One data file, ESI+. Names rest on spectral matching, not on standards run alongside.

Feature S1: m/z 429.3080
70.0655 20 C4H8N+
72.0812 60 C4H10N+
86.0967 100 C5H12N+
87.1000 4
103.0392 5 C4H7O3+
110.0716 5 C5H8N3+
116.0712 5 C5H10NO2+
120.0813 6 C8H10N+
132.1025 5 C6H14NO2+
136.0764 14 C8H10NO+
137.0798 5
143.1185 10 C7H15N2O+
171.1130 3
171.1496 19 C9H19N2O+
173.1290 9 C8H17N2O2+
185.1655 5 C10H21N2O+
187.1083 3
199.1451 19 C10H19N2O2+
199.1815 16 C11H23N2O+
201.1243 7 C9H17N2O3+
203.1397 10 C9H19N2O3+
227.1760 11 C12H23N2O2+
229.1550 10 C11H21N2O3+
231.1708 20 C11H23N2O3+
235.1449 3
236.1482 3
243.1346 5 C11H19N2O4+
389.1945 6
Result: C21H41N4O5+; most likely C21H40N4O5 as [M+H]+. No structure assigned. RT 148 s.

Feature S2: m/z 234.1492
59.0497 8 C3H7O+
120.0813 2 C8H10N+
137.0841 5 C8H11NO+•
147.0684 3
148.0762 25 C9H10NO+
149.0795 2
150.0918 5 C9H12NO+
159.0654 7
162.0919 3 C10H12NO+
163.0995 3
164.0710 2 C9H10NO2+
164.1077 3 C10H14NO+
175.0760 2 C11H11O2+
176.1076 22 C11H14NO+
177.1107 3
178.1232 2 C11H16NO+
188.1077 6 C12H14NO+
190.1233 3 C12H16NO+
191.1321 2
192.1026 4 C11H14NO2+
192.1390 28 C12H18NO+
193.1428 4
201.1158 5 C13H15NO+•
204.1027 2 C12H14NO2+
206.1548 2 C13H20NO+
216.1387 30 C14H18NO+
217.1421 5
234.1493 100 C14H20NO2+ (precursor)
Result: The ion is C14H20NO2+. RT 151 s.

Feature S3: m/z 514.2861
55.0549 6 C4H7+
70.0656 28 C4H8N+
72.0812 17 C4H10N+
86.0967 42 C5H12N+
95.0857 5 C7H11+
120.0813 9 C8H10N+
126.0225 100 C2H8NO3S+
136.0765 5 C8H10NO+
157.1019 5 C12H13+
171.1127 7
199.1085 5
208.0646 84 C7H14NO4S+
209.1332 9 C16H17+
211.1490 18 C16H19+
215.1392 5
225.1642 7 C17H21+
229.1551 5
252.1875 5
253.1593 9 C18H21O+
261.1643 12 C20H21+
270.1985 5
317.2271 12 C24H29+
330.2032 6
335.2376 80 C24H31O+
336.2409 23
353.2483 9 C24H33O2+
460.2526 17 C26H38NO4S+
478.2628 6 C26H40NO5S+
Result: The ion is C26H44NO7S+. RT 155 s.

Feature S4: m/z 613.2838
70.0656 14 C4H8N+
72.0812 10 C4H10N+
85.0650 5 C5H9O+
86.0966 27 C5H12N+
104.0531 6 C4H10NS+
110.0718 4
120.0814 8 C8H10N+
126.0225 100 C2H8NO3S+
136.0762 5 C8H10NO+
147.1176 5 C11H15+
159.1172 12 C12H15+
161.1328 10 C12H17+
185.1341 5
199.1491 7 C15H19+
208.0646 12 C7H14NO4S+
209.1332 7
213.1646 6 C16H21+
227.1438 8 C16H19O+
227.1797 4 C17H23+
319.2426 13
320.2463 5
337.2532 33
338.2567 9
355.2644 6 C24H35O2+
462.2681 58
463.2714 18
480.2786 22
481.2815 7
Result: C26H49N2O10S2+; most likely C26H45NO10S2 as [M+NH4]+. No structure assigned. Likely class: Steroids and steroid derivatives. RT 167 s.
Candidates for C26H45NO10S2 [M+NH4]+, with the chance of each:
- CC(CCC(=O)NCCS(=O)(=O)O)C1CCC2C3C(OS(=O)(=O)O)C(O)C4CC(O)CCC4(C)C3CCC12C 0.14
- something else 0.86

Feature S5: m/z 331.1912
81.0701 8 C6H9+
93.0701 7 C7H9+
95.0857 12 C7H11+
107.0858 27 C8H11+
109.1015 9 C8H13+
121.1016 8 C9H13+
131.0861 7 C10H11+
133.1017 9 C10H13+
145.1017 8 C11H13+
147.0810 100 C10H11O+
148.0843 12
149.1328 9 C11H17+
161.0963 14 C11H13O+
173.0966 10 C12H13O+
187.1124 7 C13H15O+
205.1593 6 C14H21O+
209.1053 11
210.1132 7
211.1124 11 C15H15O+
251.1798 16 C19H23+
267.1747 34 C19H23O+
268.1781 8
269.1908 6 C19H25O+
285.1852 7 C19H25O2+
297.1854 8
313.1803 19 C20H25O3+
315.1964 7
331.1910 25 C20H27O4+ (precursor)
Result: The ion is C20H27O4+. RT 182 s.

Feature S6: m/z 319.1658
55.0548 6 C4H7+
83.0858 14 C6H11+
108.0810 44 C7H10N+
124.0762 7 C7H10NO+
126.0918 31 C7H12NO+
134.0969 4
136.0763 15 C8H10NO+
148.0762 100 C9H10NO+
149.0791 9
150.0917 62 C9H12NO+
166.0866 100 C9H12NO2+
167.0899 9
168.1023 73 C9H14NO2+
176.0710 4 C10H10NO2+
178.0868 47 C10H12NO2+
194.0821 58 C10H12NO3+
195.0854 6
196.0977 21 C10H14NO3+
231.1495 4 C14H19N2O+
233.1653 4 C14H21N2O+
261.1602 4
273.1601 26 C16H21N2O2+
274.1636 6
275.1759 26 C16H23N2O2+
291.1705 3
293.1865 6
301.1551 14 C17H21N2O3+
303.1710 23
Result: The ion is C17H23N2O4+. RT 186 s.

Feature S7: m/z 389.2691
81.0702 27 C6H9+
86.0966 28
93.0701 20 C7H9+
95.0857 27 C7H11+
105.0702 22 C8H9+
107.0858 50 C8H11+
109.1015 22 C8H13+
119.0860 23 C9H11+
121.1016 28 C9H13+
126.0225 19
133.1017 25 C10H13+
135.1174 19 C10H15+
145.1017 23 C11H13+
147.1174 22 C11H15+
159.1171 31 C12H15+
161.1329 24 C12H17+
167.1071 100 C10H15O2+
168.1104 34
173.1330 18 C13H17+
179.1072 37 C11H15O2+
201.1648 20 C15H21+
307.1910 38 C18H27O4+
308.1944 32
329.2482 19 C22H33O2+
335.1857 25
336.1895 25
353.2482 59 C24H33O2+
371.2588 35 C24H35O3+
Result: Level 4: C24H37O4+. RT 190 s.

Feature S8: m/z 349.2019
81.0701 18 C6H9+
95.0857 22 C7H11+
107.0859 21 C8H11+
109.1016 67 C8H13+
119.0860 15 C9H11+
121.0653 18 C8H9O+
121.1017 18 C9H13+
133.1019 14 C10H13+
135.0809 13 C9H11O+
148.0762 43
161.0964 21 C11H13O+
163.0757 14 C10H11O2+
224.0921 13
225.1641 16 C17H21+
239.1797 14 C18H23+
243.1748 27 C17H23O+
257.1904 20 C18H25O+
267.1748 47 C19H23O+
268.1781 19
273.1606 13
285.1854 100 C19H25O2+
286.1889 24
289.1799 23 C18H25O3+
303.1960 58 C19H27O3+
304.1993 13
331.1910 75 C20H27O4+
332.1943 23
349.2016 36 C20H29O5+ (precursor)
Result: The ion is C20H29O5+. RT 197 s.

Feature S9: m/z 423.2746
81.0702 34 C6H9+
95.0857 45 C7H11+
107.0859 25 C8H11+
121.1017 21 C9H13+
143.0862 21 C11H11+
145.1018 37 C11H13+
147.1174 24 C11H15+
157.1015 25 C12H13+
159.1172 25 C12H15+
199.1491 23 C15H19+
211.1489 51 C16H19+
225.1642 32 C17H21+
229.1592 29 C16H21O+
255.1496 32
307.2426 28 C23H31+
323.2373 29 C23H31O+
325.2530 30 C23H33O+
333.2220 22 C24H29O+
335.2379 29
351.2325 93 C24H31O2+
352.2361 29
353.2482 99
369.2430 100 C24H33O3+
370.2465 31
371.2587 60
387.2539 41 C24H35O4+
389.2697 51
405.2643 32 C24H37O5+
Result: C24H39O6+; most likely C24H38O6 as [M+H]+. No structure assigned. Likely class: Steroids and steroid derivatives. RT 203 s.
Candidates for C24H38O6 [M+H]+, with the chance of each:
- CC(CCC(=O)O)C1CCC2C3C(O)CC4CC(O)CCC4(C)C3C(=O)C(O)C12C 0.23
- CC(CCC(=O)O)C1CCC2C3C(=O)C(O)C4CC(O)CCC4(C)C3CC(O)C12C 0.14
- CC(CCC(=O)O)C1CCC2C3C(O)CC4CC(O)CCC4(C)C3(O)CC(=O)C12C 0.04
- something else 0.59

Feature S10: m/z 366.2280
75.0444 2
95.0857 3
173.0967 4 C12H13O+
187.1124 3
197.0971 2
199.1127 2
209.1331 9
211.1124 24
211.1488 3
212.1158 4
225.1278 3
249.1642 8 C19H21+
250.1676 2
267.1748 100 C19H23O+
268.1781 24
285.1854 29 C19H25O2+
286.1887 6
295.1698 3
313.1803 18 C20H25O3+
314.1836 4
331.1909 51 C20H27O4+
332.1943 12
Result: C20H32NO5+; most likely C20H28O5 as [M+NH4]+. No structure assigned. RT 203 s.

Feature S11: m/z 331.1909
75.0444 7 C3H7O2+
81.0702 5 C6H9+
95.0857 8 C7H11+
143.0861 3
155.0859 5 C12H11+
169.1017 5 C13H13+
173.0967 9 C12H13O+
181.1018 3
185.0968 3
187.1125 9 C13H15O+
191.1074 4
197.0971 5 C14H13O+
199.1127 4 C14H15O+
205.1229 3
207.1176 3
209.1332 16 C16H17+
211.1124 54 C15H15O+
211.1488 6 C16H19+
212.1157 9
225.1278 6 C16H17O+
249.1642 11 C19H21+
254.1669 4
267.1748 100 C19H23O+
268.1781 23
285.1854 40 C19H25O2+
286.1887 8
313.1803 7 C20H25O3+
331.1909 10 C20H27O4+ (precursor)
Result: The ion is C20H27O4+. Likely class: Prenol lipids. RT 204 s.

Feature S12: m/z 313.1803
81.0702 6 C6H9+
95.0858 9 C7H11+
107.0859 6 C8H11+
109.1016 10 C8H13+
119.0861 5 C9H11+
133.1018 5 C10H13+
143.0861 5 C11H11+
145.0654 5 C10H9O+
145.1019 5 C11H13+
147.0811 8 C10H11O+
147.1174 5 C11H15+
169.1017 5 C13H13+
173.0968 12 C12H13O+
187.1126 13 C13H15O+
193.1233 6 C12H17O2+
197.0972 5 C14H13O+
199.1128 5 C14H15O+
209.1333 12 C16H17+
211.1125 42 C15H15O+
212.1160 7
225.1281 6 C16H17O+
249.1643 10 C19H21+
251.1800 5 C19H23+
267.1749 100 C19H23O+
268.1783 21
269.1912 11 C19H25O+
297.2220 5
313.1805 9 C20H25O3+ (precursor)
Result: The ion is C20H25O3+. RT 204 s.

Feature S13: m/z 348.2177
81.0702 5 C6H9+
95.0857 5 C7H11+
107.0859 6 C8H11+
109.1016 4 C8H13+
121.1017 2
126.0225 3
133.1019 4
143.0861 4 C11H11+
161.0965 4
173.0967 4 C12H13O+
187.1126 4 C13H15O+
197.0971 3
209.1332 10
211.1125 24
211.1489 3
212.1159 4
225.1278 4
249.1642 10 C19H21+
267.1749 100 C19H23O+
268.1783 23
285.1856 30 C19H25O2+
286.1889 7
295.1700 4
303.1961 7 C19H27O3+
313.1805 14 C20H25O3+
314.1837 3
331.1910 36 C20H27O4+
332.1943 7
Result: C20H30NO4+; most likely C20H26O4 as [M+NH4]+. No structure assigned. RT 205 s.
Candidates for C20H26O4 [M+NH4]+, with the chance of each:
- 15-Hydroxy-7-oxodehydroabietic acid, CC(C)(O)c1ccc2c(c1)C(=O)CC1C(C)(C(=O)O)CCCC21C 0.12
- C=C1C(=O)C23CCC4C(C)(C(=O)O)CCCC4(C)C2=CCC1(O)C3 0.05
- C=C1C(=O)C23CCC4C5(C)CCCC4(OC5=O)C2(C)CCC1(O)C3 0.04
- something else 0.79

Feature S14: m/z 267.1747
69.0703 8 C5H9+
81.0702 17 C6H9+
93.0701 8 C7H9+
95.0858 16 C7H11+
105.0340 10 C7H5O+
105.0702 11 C8H9+
107.0859 10 C8H11+
109.1017 11 C8H13+
119.0861 10 C9H11+
121.1016 8 C9H13+
133.1019 6 C10H13+
147.0812 6 C10H11O+
169.1019 13 C13H13+
173.0969 8 C12H13O+
180.0484 6
180.0808 6
181.1017 7 C14H13+
183.1174 5 C14H15+
187.1127 13 C13H15O+
193.1022 6 C15H13+
197.0972 9 C14H13O+
207.1177 7 C16H15+
209.1333 17 C16H17+
211.1126 100 C15H15O+
212.1158 18
225.1280 7 C16H17O+
249.1640 16 C19H21+
267.1750 34 C19H23O+ (precursor)
Result: The ion is C19H23O+. RT 205 s.

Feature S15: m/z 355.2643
67.0547 8 C5H7+
81.0702 27 C6H9+
91.0544 7 C7H7+
93.0701 20 C7H9+
95.0858 19 C7H11+
105.0703 23 C8H9+
107.0859 23 C8H11+
109.1016 9 C8H13+
119.0861 16 C9H11+
121.1017 13 C9H13+
131.0862 15 C10H11+
133.1019 19 C10H13+
135.1174 14 C10H15+
145.1018 22 C11H13+
147.1174 17 C11H15+
157.1016 10 C12H13+
159.1172 30 C12H15+
161.1329 17 C12H17+
171.1176 7 C13H15+
173.1330 11 C13H17+
185.1333 11 C14H17+
199.1491 12 C15H19+
209.1333 11 C16H17+
213.1646 29 C16H21+
227.1799 8 C17H23+
251.1798 7 C19H23+
337.2541 8 C24H33O+
355.2640 100 C24H35O2+ (precursor)
Result: The ion is C24H35O2+. Likely class: Steroids and steroid derivatives. RT 208 s.

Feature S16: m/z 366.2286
81.0702 8 C6H9+
95.0858 10 C7H11+
107.0859 11 C8H11+
109.1016 6 C8H13+
121.1017 8 C9H13+
123.0809 7 C8H11O+
126.0225 6
159.1172 14 C12H15+
167.1072 16 C10H15O2+
187.1126 8 C13H15O+
209.1335 12
211.1125 22
239.1801 6 C18H23+
249.1643 9 C19H21+
267.1749 100 C19H23O+
268.1784 22
269.1909 11 C19H25O+
285.1857 38 C19H25O2+
286.1888 9
287.2011 36 C19H27O2+
297.2222 7
303.1962 7 C19H27O3+
313.1805 23 C20H25O3+
314.1841 6
315.2331 6
331.1912 57 C20H27O4+
332.1946 14
349.2017 6 C20H29O5+
Result: C20H32NO5+; most likely C20H28O5 as [M+NH4]+. No structure assigned. RT 214 s.

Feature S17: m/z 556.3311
81.0702 26 C6H9+
95.0858 33 C7H11+
97.1015 22 C7H13+
107.0859 16 C8H11+
109.1016 26 C8H13+
119.0860 17 C9H11+
121.1017 22 C9H13+
126.0225 100 C2H8NO3S+
133.1018 17 C10H13+
145.1018 24 C11H13+
147.1175 23 C11H15+
157.1016 16 C12H13+
159.1172 35 C12H15+
161.1328 31 C12H17+
173.1335 16 C13H17+
199.1492 21 C15H19+
209.1333 16 C16H17+
211.1489 21 C16H19+
251.1798 17 C19H23+
253.1956 43 C19H25+
267.2113 21 C20H27+
269.1906 38 C19H25O+
349.2897 23 C26H37+
367.3003 20 C26H39O+
377.2847 48 C27H37O+
395.2953 39 C27H39O2+
502.2995 37 C29H44NO4S+
520.3118 32 C29H46NO5S+
Result: C29H50NO7S+; most likely C29H49NO7S as [M+H]+. No structure assigned. Likely class: Steroids and steroid derivatives. RT 220 s.

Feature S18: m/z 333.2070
67.0547 14 C5H7+
81.0702 33 C6H9+
93.0701 22 C7H9+
95.0858 43 C7H11+
107.0859 19 C8H11+
109.1016 25 C8H13+
119.0861 15 C9H11+
121.1017 22 C9H13+
123.1173 16 C9H15+
133.1019 17 C10H13+
145.1018 14 C11H13+
147.1174 21 C11H15+
159.1171 15 C12H15+
173.1332 16 C13H17+
185.1333 74 C14H17+
197.1335 28 C15H17+
211.1489 13 C16H19+
231.1386 22 C15H19O2+
243.1385 17 C16H19O2+
253.1957 41 C19H25+
269.1908 26 C19H25O+
271.2062 100 C19H27O+
279.2323 17
287.2012 28 C19H27O2+
289.2169 32 C19H29O2+
299.2014 14
315.1963 16 C20H27O3+
333.2070 34 C20H29O4+ (precursor)
Result: The ion is C20H29O4+. RT 221 s.

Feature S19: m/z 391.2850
81.0702 30 C6H9+
93.0702 11 C7H9+
95.0858 13 C7H11+
105.0703 13 C8H9+
107.0859 17 C8H11+
109.1016 12 C8H13+
119.0861 12 C9H11+
121.1017 12 C9H13+
131.0862 8 C10H11+
133.1019 14 C10H13+
135.1175 32 C10H15+
145.1018 11 C11H13+
147.1175 19 C11H15+
149.1330 9 C11H17+
159.1172 19 C12H15+
161.1328 20 C12H17+
193.1233 9 C12H17O2+
199.1492 11 C15H19+
213.1646 12 C16H21+
227.1799 9 C17H23+
273.1856 10 C18H25O2+
309.2583 19 C23H33+
319.2429 11 C24H31+
337.2534 29 C24H33O+
338.2567 9
355.2640 100 C24H35O2+
356.2673 29
373.2746 18 C24H37O3+
Result: C24H39O4+; most likely C24H38O4 as [M+H]+. No structure assigned. Likely class: Steroids and steroid derivatives. RT 222 s.
Candidates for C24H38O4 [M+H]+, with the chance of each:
- 3beta,6beta-Dihydroxychol-4-en-24-oic Acid, CC(CCC(=O)O)C1CCC2C3CC(O)C4=CC(O)CCC4(C)C3CCC12C 0.06
- 3beta,7beta-Dihydroxychol-5-en-24-oic Acid, CC(CCC(=O)O)C1CCC2C3C(O)C=C4CC(O)CCC4(C)C3CCC12C 0.06
- something else 0.88

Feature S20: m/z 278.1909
58.0657 4 C3H8N+ dimethyliminium
84.0810 9 C5H10N+
91.0544 38 C7H7+ benzyl/tropylium
92.0577 3
105.0703 30 C8H9+
106.0736 3
117.0703 29 C9H9+
118.0736 3
129.0704 3 C10H9+
141.0706 1 C11H9+
155.0860 8 C12H11+
156.0893 1
178.0783 3
179.0864 3 C14H11+
191.0863 14 C15H11+
192.0888 2
193.1022 1 C15H13+
204.0943 2
205.1021 6 C16H13+
206.1051 1
207.1176 1 C16H15+
218.1095 6 C17H14+•
219.1127 1
233.1330 42 C18H17+
234.1363 9
278.1909 100 C20H24N+ (precursor)
Result: Amitriptyline, C20H23N, [M+H]+, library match (level 2). SMILES CN(C)CCC=C1c2ccccc2CCc2ccccc21. RT 225 s.

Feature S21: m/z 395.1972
83.0858 2
118.0867 16 C5H12NO2+
120.0812 6 C8H10N+
124.0762 12 C7H10NO+
126.0919 4 C7H12NO+
198.0924 3
212.1077 5 C14H14NO+
226.1231 7 C15H16NO+
254.1180 3
270.1128 4
271.1208 75 C16H17NO3+•
272.1282 100 C16H18NO3+
273.1320 8
395.1972 25 C23H27N2O4+ (precursor)
Result: Tentative composition C23H27N2O4+. RT 226 s.

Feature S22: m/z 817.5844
81.0701 10 C6H9+
95.0857 6 C7H11+
105.0702 6 C8H9+
107.0858 5 C8H11+
109.1015 6 C8H13+
119.0860 5 C9H11+
121.1016 6 C9H13+
133.1017 6 C10H13+
135.1174 8 C10H15+
145.1017 8 C11H13+
147.1173 11 C11H15+
149.1329 5 C11H17+
159.1171 26 C12H15+
161.1327 14 C12H17+
173.1330 9 C13H17+
175.1487 6 C13H19+
181.1228 4 C11H17O2+
185.1332 5 C14H17+
193.1232 5 C12H17O2+
199.1490 7 C15H19+
207.1386 4 C13H19O2+
213.1644 8 C16H21+
319.2426 6 C24H31+
337.2532 15 C24H33O+
355.2638 100 C24H35O2+
356.2671 26
373.2743 41 C24H37O3+
374.2776 11
Result: The ion is C48H81O10+. Likely class: Steroids and steroid derivatives. RT 230 s.
Candidates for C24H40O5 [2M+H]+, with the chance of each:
- Muricholic acid, CC(CCC(=O)O)C1CCC2C3C(O)C(O)C4CC(O)CCC4(C)C3CCC12C 0.30
- something else 0.70

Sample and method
Sample origin: Mus musculus
Instrument: Q Exactive
Study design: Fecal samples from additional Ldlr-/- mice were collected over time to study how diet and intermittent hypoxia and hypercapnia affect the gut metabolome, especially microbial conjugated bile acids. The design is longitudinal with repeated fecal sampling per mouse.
Sample: material: feces
Title: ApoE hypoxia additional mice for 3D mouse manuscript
